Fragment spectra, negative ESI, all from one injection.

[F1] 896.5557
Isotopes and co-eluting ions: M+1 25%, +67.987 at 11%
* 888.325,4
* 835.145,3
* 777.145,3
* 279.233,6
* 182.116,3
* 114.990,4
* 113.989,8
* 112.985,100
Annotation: Not annotated. Elutes at 629 s. Collision energy 30.

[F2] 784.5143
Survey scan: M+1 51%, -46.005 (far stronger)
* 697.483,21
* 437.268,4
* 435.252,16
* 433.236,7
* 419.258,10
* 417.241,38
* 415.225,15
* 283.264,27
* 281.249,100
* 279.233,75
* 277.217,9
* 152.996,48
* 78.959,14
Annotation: Head-group and chain ions give phosphatidylserine: PS 18:1_18:2, C42H76NO10P, [M-H]-. Chain lengths come from the fragments; sn-positions and double-bond positions are open. Elutes at 625 s. Collision energy 30.
Annotated peaks: m/z 697.483 C39H70O8P- loss of C3H5NO2 | m/z 435.252 C21H40O7P- | m/z 433.236 C21H38O7P- | m/z 283.264 C18H35O2- | m/z 281.249 C18H33O2- | m/z 279.233 C18H31O2- | m/z 277.217 C18H29O2- | m/z 152.996 C3H6O5P- | m/z 78.959 O3P-

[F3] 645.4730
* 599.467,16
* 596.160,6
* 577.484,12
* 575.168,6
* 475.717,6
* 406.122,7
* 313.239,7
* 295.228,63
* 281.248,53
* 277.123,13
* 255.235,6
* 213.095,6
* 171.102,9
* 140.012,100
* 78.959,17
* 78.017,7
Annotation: Composition C37H66NaO7-; not identified further. Likely class: Fatty Acyls. This ion alone may not settle the call. Elutes at 627 s. Collision energy 30.
Annotated peaks: m/z 599.467 C36H64NaO5- loss of CH2O2 | m/z 313.239 C18H33O4- | m/z 295.228 C18H31O3- | m/z 281.248 C18H33O2- | m/z 171.102 C9H15O3- | m/z 140.012 C6H4O4-•

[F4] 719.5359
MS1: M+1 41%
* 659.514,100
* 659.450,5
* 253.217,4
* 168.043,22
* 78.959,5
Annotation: [M+HCOO]- of SM 32:1;O2, C37H75N2O6P (rule-based lipid annotation). Sum composition; the individual chains are not resolved. Elutes at 625 s. Collision energy 30.
Annotated peaks: m/z 659.514 C36H72N2O6P- loss of C2H4O2 | m/z 253.217 C16H29O2- | m/z 168.043 C4H11NO4P- | m/z 78.959 O3P-

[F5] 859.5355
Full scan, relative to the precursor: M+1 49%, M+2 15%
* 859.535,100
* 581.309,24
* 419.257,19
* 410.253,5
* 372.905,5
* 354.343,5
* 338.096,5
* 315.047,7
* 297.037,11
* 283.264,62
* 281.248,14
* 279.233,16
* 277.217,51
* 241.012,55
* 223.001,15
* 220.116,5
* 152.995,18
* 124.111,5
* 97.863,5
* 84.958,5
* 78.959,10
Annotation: Level 3: PI 18:0_18:3 | C45H81O13P | [M-H]-. Double-bond positions are not determined. Elutes at 625 s. Collision energy 30.
Annotated peaks: m/z 859.535 precursor | m/z 581.309 C27H50O11P- | m/z 297.037 C9H14O9P- | m/z 283.264 C18H35O2- | m/z 281.248 C18H33O2- | m/z 279.233 C18H31O2- | m/z 277.217 C18H29O2- | m/z 241.012 C6H10O8P- | m/z 223.001 C6H8O7P- | m/z 152.995 C3H6O5P- | m/z 78.959 O3P-

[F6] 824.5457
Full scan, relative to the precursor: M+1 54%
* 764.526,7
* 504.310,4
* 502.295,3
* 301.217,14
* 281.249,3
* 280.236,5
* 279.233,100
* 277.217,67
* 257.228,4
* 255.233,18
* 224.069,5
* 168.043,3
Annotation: PC 18:2_18:3, C44H78NO8P, [M+HCOO]-; phosphatidylcholine by its class-specific fragments. Double-bond positions are not determined. Elutes at 625 s. Collision energy 30.
Annotated peaks: m/z 764.526 C43H75NO8P- loss of C2H4O2 | m/z 301.217 C20H29O2- | m/z 279.233 C18H31O2- | m/z 277.217 C18H29O2- | m/z 255.233 C16H31O2- | m/z 224.069 C7H15NO5P-

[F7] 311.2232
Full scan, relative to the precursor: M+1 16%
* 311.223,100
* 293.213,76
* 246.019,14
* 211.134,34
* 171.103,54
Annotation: Composition C18H31O4-; not identified further. Likely class: Fatty Acyls. Possibly formed in the source. Elutes at 629 s. Collision energy 30.
Annotated peaks: m/z 311.223 precursor | m/z 293.213 C18H29O3- loss of H2O | m/z 211.134 C12H19O3- loss of C6H12O | m/z 171.103 C9H15O3- loss of C9H16O

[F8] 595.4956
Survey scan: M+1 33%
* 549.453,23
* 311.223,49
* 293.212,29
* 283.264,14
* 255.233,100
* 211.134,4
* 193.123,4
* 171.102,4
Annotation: Ion formula probably C36H67O6-. Elutes at 626 s. Collision energy 30.
Annotated peaks: m/z 549.453 C34H61O5- loss of C2H6O | m/z 311.223 C18H31O4- | m/z 293.212 C18H29O3- | m/z 283.264 C18H35O2- | m/z 255.233 C16H31O2- | m/z 193.123 C12H17O2- | m/z 171.102 C9H15O3-

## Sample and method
Organism or sample type: Helicoverpa armigera
MS platform: Thermo Fusion Tribrid Orbitrap
Study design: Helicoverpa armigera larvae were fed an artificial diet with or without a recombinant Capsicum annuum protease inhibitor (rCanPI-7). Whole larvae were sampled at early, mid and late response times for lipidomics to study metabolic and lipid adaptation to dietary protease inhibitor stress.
Sample: material: whole larvae; method: negative mode; medium: artificial diet; time: late response (48 h); treatment: artificial diet (control)
Dataset: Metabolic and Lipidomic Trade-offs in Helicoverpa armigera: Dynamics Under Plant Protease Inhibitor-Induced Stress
